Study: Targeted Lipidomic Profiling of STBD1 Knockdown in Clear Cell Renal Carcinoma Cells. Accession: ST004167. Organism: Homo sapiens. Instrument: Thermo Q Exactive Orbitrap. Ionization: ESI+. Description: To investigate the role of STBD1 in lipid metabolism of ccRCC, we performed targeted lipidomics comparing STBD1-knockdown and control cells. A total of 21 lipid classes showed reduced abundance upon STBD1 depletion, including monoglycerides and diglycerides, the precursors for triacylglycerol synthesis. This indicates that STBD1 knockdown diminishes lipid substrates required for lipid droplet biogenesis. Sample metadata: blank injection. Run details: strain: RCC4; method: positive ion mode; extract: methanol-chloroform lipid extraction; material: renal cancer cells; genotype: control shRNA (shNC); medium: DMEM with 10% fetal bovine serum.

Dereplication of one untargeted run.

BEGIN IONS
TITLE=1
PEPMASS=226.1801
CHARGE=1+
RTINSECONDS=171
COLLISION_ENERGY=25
79.0545 7 C6H7+
81.0705 39 C6H9+
83.0863 14 C6H11+
90.9772 18
93.0704 13 C7H9+
95.0862 31 C7H11+
97.0653 8 C6H9O+
97.1019 7 C7H13+
107.0859 25 C8H11+
111.0809 10 C7H11O+
121.1017 11 C9H13+
131.0859 14 C10H11+
147.1169 11 C11H15+
149.1323 13 C11H17+
163.1482 32 C12H19+
173.1328 44 C13H17+
180.1747 38 C12H22N+
181.1579 10
191.1429 10
198.1855 8 C12H24NO+
209.1535 17
226.1801 100 C13H24NO2+ (precursor)
END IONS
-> Composition C13H24NO2+; not identified further. Estimated probability 1.00.

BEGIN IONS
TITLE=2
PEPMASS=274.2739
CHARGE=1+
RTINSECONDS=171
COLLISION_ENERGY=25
88.0762 1 C4H10NO+
103.0332 1
116.0562 1
256.2640 2 C16H34NO+
274.2742 100 C16H36NO2+ (precursor)
END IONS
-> Composition C16H36NO2+; not identified further. Estimated probability 1.00.
Structure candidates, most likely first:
  0.30 Palmitic acid, CCCCCCCCCCCCCCCC(=O)O as [M+NH4]+
  0.09 Lauryldiethanolamine, CCCCCCCCCCCCN(CCO)CCO as [M+H]+
  0.61 not listed

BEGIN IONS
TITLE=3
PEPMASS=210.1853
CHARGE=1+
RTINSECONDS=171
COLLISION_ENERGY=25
79.0548 1 C6H7+
81.0706 7 C6H9+
81.0748 1
83.0862 4 C6H11+
84.0814 2 C5H10N+
85.0656 2 C5H9O+
93.0702 2 C7H9+
95.0861 6 C7H11+
97.1017 2 C7H13+
106.0864 2
107.0864 2 C8H11+
108.0893 1
109.1015 3 C8H13+
118.8433 1
119.0855 2
163.1475 2
171.9921 1
175.1483 3 C13H19+
193.1588 2 C13H21O+
210.1854 100 C13H24NO+ (precursor)
END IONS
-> Composition C13H24NO+; not identified further. Estimated probability 1.00.

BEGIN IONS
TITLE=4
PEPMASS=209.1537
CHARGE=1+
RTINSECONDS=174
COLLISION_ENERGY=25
79.0548 12 C6H7+
81.0707 82 C6H9+
91.0545 12 C7H7+
93.0706 27 C7H9+
95.0861 76 C7H11+
97.0655 30 C6H9O+
107.0859 33 C8H11+
109.1010 14 C8H13+
111.0808 13 C7H11O+
121.1015 15 C9H13+
136.1350 9
147.1174 16 C11H15+
149.0960 12 C10H13O+
149.1328 34 C11H17+
163.1484 13 C12H19+
173.1328 50 C13H17+
191.1429 20
209.1533 100 C13H21O2+ (precursor)
END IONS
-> Composition C13H21O2+; not identified further. Estimated probability 1.00. Possibly an in-source product of 1.

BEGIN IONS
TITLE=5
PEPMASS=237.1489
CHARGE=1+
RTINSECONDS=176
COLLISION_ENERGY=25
81.0704 84 C6H9+
95.0862 100 C7H11+
97.0655 60 C6H9O+
133.1012 60 C10H13+
135.1170 84 C10H15+
225.8887 58
END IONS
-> Composition C14H21O3+; not identified further. Estimated probability 0.93.
Structure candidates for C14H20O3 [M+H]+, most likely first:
  0.11 3-oxo-5-(2,6,6-trimethylcyclohexen-1-yl)pent-4-enoic acid, CC1=C(C=CC(=O)CC(=O)O)C(C)(C)CCC1
  0.05 (3-hydroxy-1-adamantyl) 2-methylprop-2-enoate, C=C(C)C(=O)OC12CC3CC(CC(O)(C3)C1)C2
  0.05 (5-hydroxy-2-adamantyl) 2-methylprop-2-enoate, C=C(C)C(=O)OC1C2CC3CC1CC(O)(C3)C2
  0.79 not listed

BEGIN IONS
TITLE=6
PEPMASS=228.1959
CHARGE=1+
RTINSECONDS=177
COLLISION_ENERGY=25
81.0707 39 C6H9+
83.0863 47 C6H11+
93.0705 11 C7H9+
95.0862 92 C7H11+
97.0655 11 C6H9O+
97.1018 36 C7H13+
109.1017 71 C8H13+
111.0810 14 C7H11O+
119.0859 21 C9H11+
123.1170 9 C9H15+
133.1014 27 C10H13+
135.1172 8 C10H15+
137.0963 13
147.1171 13 C11H15+
149.1329 10 C11H17+
151.1483 17 C11H19+
175.1484 100 C13H19+
193.1591 47 C13H21O+
210.1856 13 C13H24NO+
211.1693 15
211.1890 11
228.1961 23 C13H26NO2+ (precursor)
END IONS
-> Composition C13H26NO2+; not identified further. Class: Fatty Acyls. Estimated probability 1.00.

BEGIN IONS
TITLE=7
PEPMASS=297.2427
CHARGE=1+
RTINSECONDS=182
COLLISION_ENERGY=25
80.9486 15
81.0708 23 C6H9+
95.0860 27 C7H11+
107.0858 13 C8H11+
109.1018 35 C8H13+
113.0964 19 C7H13O+
121.1017 15 C9H13+
134.0733 14 C9H10O+•
155.1443 15 C10H19O+
169.1599 18 C11H21O+
211.9046 12
239.7322 13
243.2111 25 C18H27+
261.2215 20
279.2324 100 C18H31O2+
297.2434 25 C18H33O3+ (precursor)
END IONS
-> Composition C18H33O3+; not identified further. Estimated probability 1.00.

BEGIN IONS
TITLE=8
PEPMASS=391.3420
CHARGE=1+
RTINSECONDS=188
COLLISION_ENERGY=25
75.0447 100 C3H7O2+
85.1018 23 C6H13+
87.0444 26 C4H7O2+
101.0599 20 C5H9O2+
131.0707 18 C6H11O3+
133.0862 22
149.0235 50
375.0945 18
END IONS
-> Ion C22H47O5+, likely [M+H]+ of C22H46O5; structure open. Class: Glycerolipids. Estimated probability 0.96.
Structure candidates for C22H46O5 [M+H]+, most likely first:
  0.22 CC(C)CCCC(C)CCCC(C)CCCOCC(O)COCC(O)CO
  0.16 3-(3-hexadecoxy-2-hydroxypropoxy)propane-1,2-diol, CCCCCCCCCCCCCCCCOCC(O)COCC(O)CO
  0.07 CCCCC(CC)COCC(O)COCC(O)COCC(CC)CCCC
  0.03 1-(2-hydroxy-3-octoxypropoxy)-3-octoxypropan-2-ol, CCCCCCCCOCC(O)COCC(O)COCCCCCCCC
  0.52 not listed

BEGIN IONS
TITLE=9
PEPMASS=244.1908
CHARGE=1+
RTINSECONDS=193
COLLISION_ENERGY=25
81.0707 40 C6H9+
83.0863 40 C6H11+
85.0654 9 C5H9O+
93.0705 7 C7H9+
95.0861 14 C7H11+
97.0653 6 C6H9O+
97.1018 50 C7H13+
99.0807 7 C6H11O+
107.0860 18 C8H11+
109.1016 5 C8H13+
111.0809 11 C7H11O+
111.1172 6 C8H15+
114.0918 5 C6H12NO+
121.1015 24 C9H13+
123.1173 6 C9H15+
163.1483 100 C12H19+
181.1589 84 C12H21O+
186.9125 7
198.1854 10 C12H24NO+
199.1698 5 C12H23O2+
226.1808 8 C13H24NO2+
244.1911 10 C13H26NO3+ (precursor)
END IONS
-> Composition C13H26NO3+; not identified further. Estimated probability 1.00.

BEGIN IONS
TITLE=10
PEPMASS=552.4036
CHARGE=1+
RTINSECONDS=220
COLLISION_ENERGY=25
104.1075 100 C5H14NO+
184.0460 12
184.0736 81 C5H15NO4P+
194.1956 13
241.3039 14
308.7592 13
416.7263 13
534.3936 12 C28H57NO6P+
552.4015 34 C28H59NO7P+ (precursor)
END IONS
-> lysophosphatidylcholine; LPC 20:0; C28H58NO7P; [M+H]+.

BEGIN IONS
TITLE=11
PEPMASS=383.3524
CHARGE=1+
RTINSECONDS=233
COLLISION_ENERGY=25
81.0705 11 C6H9+
109.1015 100 C8H13+
229.9798 11
317.0359 9
END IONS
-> Composition C24H47O3+; not identified further. Estimated probability 0.97.
Structure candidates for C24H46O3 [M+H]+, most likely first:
  0.11 CCCCCCCCCCCCCCCC(=O)OC(C)C1CCC(O)CC1 (in silico)
  0.07 4-(oxolan-2-yl)butan-2-yl hexadecanoate, CCCCCCCCCCCCCCCC(=O)OC(C)CCC1CCCO1
  0.82 not listed

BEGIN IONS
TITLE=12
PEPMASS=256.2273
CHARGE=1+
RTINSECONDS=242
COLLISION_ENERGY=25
81.0709 53 C6H9+
95.0859 65 C7H11+
97.1021 100 C7H13+
203.1804 60 C15H23+
256.2291 31 C15H30NO2+ (precursor)
END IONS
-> Composition C15H30NO2+; not identified further. Estimated probability 1.00.

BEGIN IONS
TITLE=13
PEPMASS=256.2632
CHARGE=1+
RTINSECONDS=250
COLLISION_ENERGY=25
81.0704 4 C6H9+
88.0760 4 C4H10NO+
97.1017 4 C7H13+
109.1017 5 C8H13+
247.2675 4
256.2635 100 C16H34NO+ (precursor)
END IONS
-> Composition C16H34NO+; not identified further. Estimated probability 0.92.
Structure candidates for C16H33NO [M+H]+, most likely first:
  0.27 Palmitamide, CCCCCCCCCCCCCCCC(N)=O
  0.73 not listed

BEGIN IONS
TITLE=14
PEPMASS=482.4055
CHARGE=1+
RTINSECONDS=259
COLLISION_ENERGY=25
89.0603 100
91.9337 27
133.0859 75
186.0963 32
211.7531 35
249.7247 31
283.1762 51 C12H27O7+
END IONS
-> Ion C25H56NO7+, likely [M+NH4]+ of C25H52O7; structure open. Class: Organooxygen compounds. Estimated probability 0.94.
Structure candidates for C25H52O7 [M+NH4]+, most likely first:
  0.30 CCCCCCCCCCCCCOCCOCCOCCOCCOCCOCCO
  0.04 CCCCCCCCCCCC(C)OCCOCCOCCOCCOCCOCCO (in silico)
  0.03 CC(C)CCCCCCCCCCOCCOCCOCCOCCOCCOCCO
  0.63 not listed

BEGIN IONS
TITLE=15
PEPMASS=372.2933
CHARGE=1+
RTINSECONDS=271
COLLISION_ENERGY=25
81.0706 12 C6H9+
83.0862 6 C6H11+
88.0764 6 C4H10NO+
95.0860 11 C7H11+
97.1017 9 C7H13+
109.1018 10 C8H13+
123.1170 6 C9H15+
268.3004 32 C18H38N+
283.2470 10 C18H35S+
326.2866 17
355.2666 8
372.2928 100 C21H42NO2S+ (precursor)
END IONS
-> Ion C21H42NO2S+, likely [M+H]+ of C21H41NO2S; structure open. Class: Carboxylic acids and derivatives. Estimated probability 0.94.
Structure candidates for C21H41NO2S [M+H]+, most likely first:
  0.22 CCCCCCCCCCCCCCCCCC1NC(C(=O)O)CS1 (in silico)
  0.78 not listed

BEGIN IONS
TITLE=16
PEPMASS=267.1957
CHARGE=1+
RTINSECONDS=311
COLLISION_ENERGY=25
81.0708 57 C6H9+
98.9849 38
246.7413 50
249.1855 48 C16H25O2+
267.1962 100 C16H27O3+ (precursor)
END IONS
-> Composition C16H27O3+; not identified further. Estimated probability 0.92.
Structure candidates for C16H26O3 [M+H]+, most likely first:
  0.27 Malfilanol B, COC(=O)C1=CC2CC(C)(C)CCC(C)(O)C2CC1
  0.04 Ilicic acid, methyl ester, C=C(C(=O)OC)C1CCC2(C)CCCC(C)(O)C2C1
  0.69 not listed

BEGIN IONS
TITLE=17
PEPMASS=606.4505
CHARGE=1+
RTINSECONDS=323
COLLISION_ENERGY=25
86.0977 10 C5H12N+
94.9426 7
104.1077 83 C5H14NO+
184.0737 100 C5H15NO4P+
294.9410 9
393.7288 10
412.8745 9
500.1490 9
606.4481 30 C32H65NO7P+ (precursor)
END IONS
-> [M+H]+ of LPC 24:1, C32H64NO7P (rule-based lipid annotation).

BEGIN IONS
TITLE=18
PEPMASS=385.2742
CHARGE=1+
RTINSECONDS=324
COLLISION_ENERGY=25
79.0549 74 C6H7+
81.0704 95 C6H9+
91.0550 100 C7H7+
93.0702 93 C7H9+
105.0703 60 C8H9+
107.0860 45 C8H11+
117.0701 51 C9H9+
131.0861 90 C10H11+
145.1007 50
208.9176 43
251.2663 45
266.1089 41
266.8929 69
268.0710 41
305.8378 52
END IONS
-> Composition C25H37O3+; not identified further. Possibly formed in the source. Estimated probability 0.98.

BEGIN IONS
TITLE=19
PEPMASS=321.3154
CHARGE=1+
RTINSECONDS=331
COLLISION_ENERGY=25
81.0707 20 C6H9+
83.0862 32 C6H11+
85.0652 3 C5H9O+
85.1020 9 C6H13+
95.0862 24 C7H11+
95.8920 4
97.0660 5 C6H9O+
97.1017 35 C7H13+
107.0860 6 C8H11+
109.1016 18 C8H13+
111.1173 15 C8H15+
121.1016 7 C9H13+
123.1173 12 C9H15+
125.1327 6 C9H17+
135.1168 18 C10H15+
137.1335 5 C10H17+
149.1323 7 C11H17+
163.1473 4
303.3055 34 C22H39+
321.3155 100 C22H41O+ (precursor)
END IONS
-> Composition C22H41O+; not identified further. Class: Fatty Acyls. Possibly formed in the source. Estimated probability 1.00.

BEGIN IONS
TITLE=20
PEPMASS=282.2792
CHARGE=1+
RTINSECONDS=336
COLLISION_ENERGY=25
81.0706 15 C6H9+
83.0862 20 C6H11+
84.9137 10
90.9774 12
97.1018 14 C7H13+
121.1015 10 C9H13+
135.1171 23 C10H15+
214.0062 15
247.2422 17
265.2522 20
282.2797 100 C18H36NO+ (precursor)
END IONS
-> Composition C18H36NO+; not identified further. Estimated probability 1.00.
